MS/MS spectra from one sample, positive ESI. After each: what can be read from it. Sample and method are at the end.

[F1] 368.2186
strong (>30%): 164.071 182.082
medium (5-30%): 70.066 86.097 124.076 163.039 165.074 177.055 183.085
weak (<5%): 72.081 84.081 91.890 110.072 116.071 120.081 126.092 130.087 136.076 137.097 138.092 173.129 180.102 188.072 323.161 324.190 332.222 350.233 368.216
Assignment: Ion formula C18H30N3O5+; adduct and structure open. This ion alone may not settle the call. Elutes at 2.7 min.
Peak formulas, by exact mass: 70.066: C4H8N+; 86.097: C5H12N+; 124.076: C7H10NO+; 126.092: C7H12NO+; 136.076: C8H10NO+; 163.039: C9H7O3+; 164.071: C9H10NO2+; 177.055: C10H9O3+; 182.082: C9H12NO3+; 368.216: C18H30N3O5+ (precursor)

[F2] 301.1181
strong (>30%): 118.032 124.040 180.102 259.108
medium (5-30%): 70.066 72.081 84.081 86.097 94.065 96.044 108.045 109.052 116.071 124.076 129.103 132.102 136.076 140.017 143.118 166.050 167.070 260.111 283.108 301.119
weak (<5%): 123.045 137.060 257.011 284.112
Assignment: Ion C16H17N2O4+, likely [M+H]+ of C16H16N2O4; structure open. Class: Benzene and substituted derivatives. Elutes at 2.7 min.
Peak formulas, by exact mass: 70.066: C4H8N+; 72.081: C4H10N+; 84.081: C5H10N+; 94.065: C6H8N+; 96.044: C5H6NO+; 108.045: C6H6NO+; 116.071: C5H10NO2+; 123.045: C7H7O2+; 124.040: C6H6NO2+; 124.076: C7H10NO+; 136.076: C8H10NO+; 137.060: C8H9O2+; 166.050: C8H8NO3+; 167.070: C9H11O3+; 180.102: C10H14NO2+; 259.108: C14H15N2O3+ loss of C2H2O; 283.108: C16H15N2O3+ loss of H2O; 301.119: C16H17N2O4+ (precursor)
Ranked candidates for C16H16N2O4 [M+H]+: 17% N-[4-(5-acetamido-2-hydroxyphenoxy)phenyl]acetamide, CC(=O)Nc1ccc(Oc2cc(NC(C)=O)ccc2O)cc1; 13% N-[4-(4-acetamido-2-hydroxyphenoxy)phenyl]acetamide, CC(=O)Nc1ccc(Oc2ccc(NC(C)=O)cc2O)cc1; 3% CC(=O)Nc1ccc(Oc2ccc(NC(C)=O)c(O)c2)cc1 (in silico); 67% not listed

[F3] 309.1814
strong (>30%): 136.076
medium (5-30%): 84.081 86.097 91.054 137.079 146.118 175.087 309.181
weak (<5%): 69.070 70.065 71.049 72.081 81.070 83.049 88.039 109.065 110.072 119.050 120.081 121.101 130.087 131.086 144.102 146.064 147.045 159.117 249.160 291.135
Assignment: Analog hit: H-Tyr-Leu-OH | CC(C)CC(NC(=O)C(N)Cc1ccc(O)cc1)C(=O)O | [M+H]+ | delta +14.0157 | +CH2. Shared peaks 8, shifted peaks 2. That gives C16H24N2O4 ([M+H]+). Probably one more CH2 (methylated form or homolog); the site is not known. The scaffold is a hypothesis. Elutes at 2.7 min.
Peak formulas, by exact mass: 70.065: C4H8N+; 72.081: C4H10N+; 84.081: C5H10N+; 86.097: C5H12N+; 91.054: C7H7+; 119.050: C8H7O+; 120.081: C8H10N+; 130.087: C6H12NO2+; 136.076: C8H10NO+; 144.102: C7H14NO2+; 146.118: C7H16NO2+; 249.160: C14H21N2O2+ loss of C2H4O2; 309.181: C16H25N2O4+ (precursor)

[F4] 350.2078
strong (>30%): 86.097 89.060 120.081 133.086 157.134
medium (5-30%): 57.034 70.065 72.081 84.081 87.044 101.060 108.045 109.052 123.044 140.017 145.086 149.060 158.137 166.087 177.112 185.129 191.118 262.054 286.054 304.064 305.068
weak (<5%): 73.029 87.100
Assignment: Ion C18H28N3O4+, likely [M+H]+ of C18H27N3O4; structure open. Elutes at 2.7 min.
Peak formulas, by exact mass: 57.034: C3H5O+; 70.065: C4H8N+; 72.081: C4H10N+; 73.029: C3H5O2+; 84.081: C5H10N+; 86.097: C5H12N+; 87.044: C4H7O2+; 101.060: C5H9O2+; 108.045: C6H6NO+; 120.081: C8H10N+; 123.044: C7H7O2+; 145.086: C7H13O3+; 149.060: C9H9O2+; 157.134: C8H17N2O+; 166.087: C9H12NO2+; 185.129: C9H17N2O2+; 191.118: C11H15N2O+

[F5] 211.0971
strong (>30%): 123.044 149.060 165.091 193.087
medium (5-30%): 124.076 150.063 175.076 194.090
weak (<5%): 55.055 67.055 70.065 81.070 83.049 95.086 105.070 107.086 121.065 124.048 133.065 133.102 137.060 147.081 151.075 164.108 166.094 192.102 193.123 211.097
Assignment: Ion C11H15O4+, likely [M+H]+ of C11H14O4; structure open. Elutes at 2.7 min.
Peak formulas, by exact mass: 55.055: C4H7+; 123.044: C7H7O2+ loss of C4H8O2; 147.081: C10H11O+ loss of CH2O2 + H2O; 149.060: C9H9O2+ loss of C2H6O2; 165.091: C10H13O2+ loss of CH2O2; 175.076: C11H11O2+ loss of 2 H2O; 193.087: C11H13O3+ loss of H2O; 211.097: C11H15O4+ (precursor)
Ranked candidates for C11H14O4 [M+H]+: 42% O=C(O)CCCCc1cc(O)cc(O)c1; 8% 5-34DiHydroxyPhenylValeric acid, O=C(O)CCCCc1ccc(O)c(O)c1; 50% not listed

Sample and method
Organism: Homo sapiens
Mass spectrometer: Q Exactive
Preparation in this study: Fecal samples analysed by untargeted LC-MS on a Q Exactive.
Clinical group: inflammatory bowel disease
Material: feces
Dataset: IBD Stool Samples Metabolomics
